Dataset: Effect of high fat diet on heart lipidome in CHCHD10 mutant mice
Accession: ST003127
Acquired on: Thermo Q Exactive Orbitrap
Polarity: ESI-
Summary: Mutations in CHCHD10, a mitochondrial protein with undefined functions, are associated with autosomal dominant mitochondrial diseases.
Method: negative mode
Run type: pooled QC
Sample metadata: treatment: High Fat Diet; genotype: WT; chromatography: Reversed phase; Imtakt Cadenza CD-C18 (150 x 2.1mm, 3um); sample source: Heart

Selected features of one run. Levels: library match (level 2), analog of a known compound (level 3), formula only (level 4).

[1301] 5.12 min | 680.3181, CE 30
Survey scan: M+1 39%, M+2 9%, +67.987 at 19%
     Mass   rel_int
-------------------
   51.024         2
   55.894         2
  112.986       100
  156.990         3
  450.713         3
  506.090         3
Ion formula C32H52NNaO11P-; adduct and structure open. This ion alone may not settle the call.
Peak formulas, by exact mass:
m/z 112.986 C2H2NaO4-

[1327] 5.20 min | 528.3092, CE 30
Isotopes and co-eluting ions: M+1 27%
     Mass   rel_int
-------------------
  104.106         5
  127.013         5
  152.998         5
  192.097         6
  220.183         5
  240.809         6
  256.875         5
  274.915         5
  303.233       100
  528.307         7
Ion formula C27H47NO7P-; adduct and structure open. This ion alone may not settle the call.
Peak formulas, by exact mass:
m/z 528.307 C27H47NO7P- (precursor)
m/z 303.233 C20H31O2-

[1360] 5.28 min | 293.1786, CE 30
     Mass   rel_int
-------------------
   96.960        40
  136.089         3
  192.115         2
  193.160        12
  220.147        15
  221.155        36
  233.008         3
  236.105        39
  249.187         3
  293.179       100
Neutral formula C14H30O4S ([M-H]-); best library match Myristyl sulfate, SMILES CCCCCCCCCCCCCCOS(=O)(=O)O. Chain, branch and double-bond positions are not determined. (Organic acids and derivatives > Organic sulfuric acids and derivatives).
Peak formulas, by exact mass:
m/z 293.179 C14H29O4S- (precursor)
m/z 221.155 C14H21O2- (H8O2S lost)
m/z 96.960 HO4S- (C14H28 lost)

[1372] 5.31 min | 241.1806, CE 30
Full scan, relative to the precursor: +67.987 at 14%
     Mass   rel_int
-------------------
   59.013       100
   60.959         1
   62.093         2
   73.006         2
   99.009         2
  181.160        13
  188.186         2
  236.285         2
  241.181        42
Ion formula C14H25O3-; adduct and structure open.
Peak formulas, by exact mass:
m/z 241.181 C14H25O3- (precursor)
m/z 181.160 C12H21O- (C2H4O2 lost)
m/z 59.013 C2H3O2- (C12H22O lost)

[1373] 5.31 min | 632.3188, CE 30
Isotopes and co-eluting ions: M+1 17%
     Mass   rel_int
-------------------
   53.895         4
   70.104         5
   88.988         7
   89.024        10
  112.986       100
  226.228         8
Ion formula C28H52NNaO11P-; adduct and structure open. This ion alone may not settle the call.
Peak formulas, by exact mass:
m/z 112.986 C2H2NaO4-
m/z 89.024 C3H5O3-
m/z 88.988 C2HO4-

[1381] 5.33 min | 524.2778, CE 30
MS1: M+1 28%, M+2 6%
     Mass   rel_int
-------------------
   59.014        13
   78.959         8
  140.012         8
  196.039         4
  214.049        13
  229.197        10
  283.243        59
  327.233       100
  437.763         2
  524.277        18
Lipid: LPE 22:6 (C27H44NO7P, [M-H]-). Double-bond position and branching are not determined.
Peak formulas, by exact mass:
m/z 524.277 C27H43NO7P- (precursor)
m/z 327.233 C22H31O2- (C5H12NO5P lost)
m/z 283.243 C21H31-
m/z 229.197 C17H25-
m/z 214.049 C5H13NO6P-
m/z 196.039 C5H11NO5P-
m/z 140.012 C2H7NO4P-
m/z 78.959 O3P-
m/z 59.014 C2H3O2-

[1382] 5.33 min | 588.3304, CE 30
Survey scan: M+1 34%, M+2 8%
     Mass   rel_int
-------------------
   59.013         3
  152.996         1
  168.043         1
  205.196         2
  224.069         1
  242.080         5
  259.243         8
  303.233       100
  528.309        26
lysophosphatidylcholine; LPC 20:4; C28H50NO7P; [M+HCOO]-.
Peak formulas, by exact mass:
m/z 528.309 C27H47NO7P- (C2H4O2 lost)
m/z 303.233 C20H31O2-
m/z 259.243 C19H31-
m/z 242.080 C7H17NO6P-

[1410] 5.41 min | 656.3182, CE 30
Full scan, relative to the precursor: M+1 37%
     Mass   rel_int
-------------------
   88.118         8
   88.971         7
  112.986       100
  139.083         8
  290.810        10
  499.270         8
Ion formula C30H52NNaO11P-; adduct and structure open. This ion alone may not settle the call.
Peak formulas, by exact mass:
m/z 499.270 C29H39O7- (CH13NNaO4P lost)
m/z 112.986 C2H2NaO4-

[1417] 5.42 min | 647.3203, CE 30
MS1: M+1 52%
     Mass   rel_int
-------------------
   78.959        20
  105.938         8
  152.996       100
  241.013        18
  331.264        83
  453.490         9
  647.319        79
Lipid: LPI 22:4 (C31H53O12P, [M-H]-). The chain is known only by its carbons and double bonds.
Peak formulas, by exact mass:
m/z 647.319 C31H52O12P- (precursor)
m/z 331.264 C22H35O2-
m/z 152.996 C3H6O5P-
m/z 78.959 O3P-

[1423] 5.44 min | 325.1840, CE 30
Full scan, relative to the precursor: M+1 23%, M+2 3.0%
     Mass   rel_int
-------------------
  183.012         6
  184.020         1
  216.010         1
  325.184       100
Ion C18H29O3S-, likely [M-H]- of C18H30O3S; structure open. Likely class: Benzene and substituted derivatives.
Peak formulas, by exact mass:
m/z 325.184 C18H29O3S- (precursor)
m/z 184.020 C8H8O3S-•
m/z 183.012 C8H7O3S- (C10H22 lost)
Possible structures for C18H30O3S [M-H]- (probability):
4-dodecan-3-ylbenzenesulfonic acid, CCCCCCCCCC(CC)c1ccc(S(=O)(=O)O)cc1 0.08
4-dodecan-6-ylbenzenesulfonic acid, CCCCCCC(CCCCC)c1ccc(S(=O)(=O)O)cc1 0.08
4-dodecan-2-ylbenzenesulfonic acid, CCCCCCCCCCC(C)c1ccc(S(=O)(=O)O)cc1 0.06
Dodecylbenzenesulfonic acid, CCCCCCCCCCCCc1ccc(S(=O)(=O)O)cc1 0.05
none of these 0.73

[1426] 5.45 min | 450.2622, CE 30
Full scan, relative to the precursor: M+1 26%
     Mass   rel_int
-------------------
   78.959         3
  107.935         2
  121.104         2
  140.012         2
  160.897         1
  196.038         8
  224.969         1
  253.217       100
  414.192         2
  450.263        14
Lipid: LPE 16:1 (C21H42NO7P, [M-H]-).
Peak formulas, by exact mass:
m/z 450.263 C21H41NO7P- (precursor)
m/z 253.217 C16H29O2- (C5H12NO5P lost)
m/z 196.038 C5H11NO5P-

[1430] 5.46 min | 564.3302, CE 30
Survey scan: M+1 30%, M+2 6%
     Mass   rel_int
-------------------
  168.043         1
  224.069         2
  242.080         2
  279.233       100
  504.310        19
Level 3: LPC 18:2 | C26H50NO7P | [M+HCOO]-. The chain is known only by its carbons and double bonds.
Peak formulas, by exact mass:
m/z 504.310 C25H47NO7P- (C2H4O2 lost)
m/z 279.233 C18H31O2-
